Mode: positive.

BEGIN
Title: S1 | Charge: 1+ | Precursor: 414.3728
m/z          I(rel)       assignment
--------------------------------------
57.0701      27
69.0702      49           C5H9+
71.0860      26
93.9923      23
95.0857      29
95.1102      23
98.0257      25
105.0698     1000         C8H9+
109.1010     27
119.0854     102          C9H11+
121.1012     33
122.0963     691          C8H12N+
210.9590     30
301.2303     26
414.3734     598          C28H48NO+ precursor
END
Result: C28H48NO+; most likely C28H47NO as [M+H]+. No structure assigned. (p = 0.92). Retention 9.3 min.

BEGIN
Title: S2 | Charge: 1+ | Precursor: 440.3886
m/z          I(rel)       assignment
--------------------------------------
51.0086      52
69.0701      59           C5H9+
81.0699      79           C6H9+
83.0855      83           C6H11+
97.1008      96           C7H13+
105.0699     1000         C8H9+
109.1011     64           C8H13+
122.0964     980          C8H12N+
148.0757     73           C9H10NO+
232.1723     77
277.0672     61
440.3878     612          C30H50NO+ precursor
END
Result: C30H50NO+; most likely C30H49NO as [M+H]+. No structure assigned. (p = 0.90). Retention 9.4 min.

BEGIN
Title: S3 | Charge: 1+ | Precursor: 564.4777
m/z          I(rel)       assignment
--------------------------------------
67.0545      87           C5H7+
79.0542      50           C6H7+
81.0702      63           C6H9+
82.0652      49           C5H8N+
91.8648      48
94.0655      54           C6H8N+
107.0855     67           C8H11+
121.1007     81           C9H13+
152.9174     52
156.8587     58
180.8395     48
236.2372     1000         C16H30N+
254.2489     119
262.2527     665          C18H32N+
564.4742     54           C38H62NO2+ precursor
END
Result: Tentative composition C38H62NO2+. (p = 0.83). Retention 9.5 min.

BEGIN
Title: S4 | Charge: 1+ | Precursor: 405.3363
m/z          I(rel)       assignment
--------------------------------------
81.0701      82           C6H9+
95.0855      106          C7H11+
99.0800      83           C6H11O+
123.0804     189          C8H11O+
139.0391     61           C7H7O3+
179.1427     507          C12H19O+
359.2954     98           C24H39O2+ (C2H6O lost)
405.3359     1000         C26H45O3+ precursor
END
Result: Ion formula C26H45O3+; adduct and structure open. (p = 0.96). Retention 9.5 min.

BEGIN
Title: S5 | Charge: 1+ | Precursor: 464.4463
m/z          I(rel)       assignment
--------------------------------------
79.0542      28
82.0653      90           C5H8N+
93.0697      35
107.0851     29
109.1015     31
196.2055     37
208.2060     473          C14H26N+
224.2364     127          C15H30N+
226.2164     52           C14H28NO+
236.2372     1000         C16H30N+
250.2528     31
252.2678     71           C17H34N+
254.2479     119          C16H32NO+
264.2685     745          C18H34N+
264.2967     45
282.2795     66           C18H36NO+ (C12H22O lost)
446.4337     27
464.4448     49           C30H58NO2+ precursor
END
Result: Level 3: Cer 30:1;O2 | C30H59NO3 | [M+H-H2O]+. Sum composition; the individual chains are not resolved. Retention 9.6 min.

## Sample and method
Source given for the study: environmental samples
Mass spectrometer: Q Exactive
Preparation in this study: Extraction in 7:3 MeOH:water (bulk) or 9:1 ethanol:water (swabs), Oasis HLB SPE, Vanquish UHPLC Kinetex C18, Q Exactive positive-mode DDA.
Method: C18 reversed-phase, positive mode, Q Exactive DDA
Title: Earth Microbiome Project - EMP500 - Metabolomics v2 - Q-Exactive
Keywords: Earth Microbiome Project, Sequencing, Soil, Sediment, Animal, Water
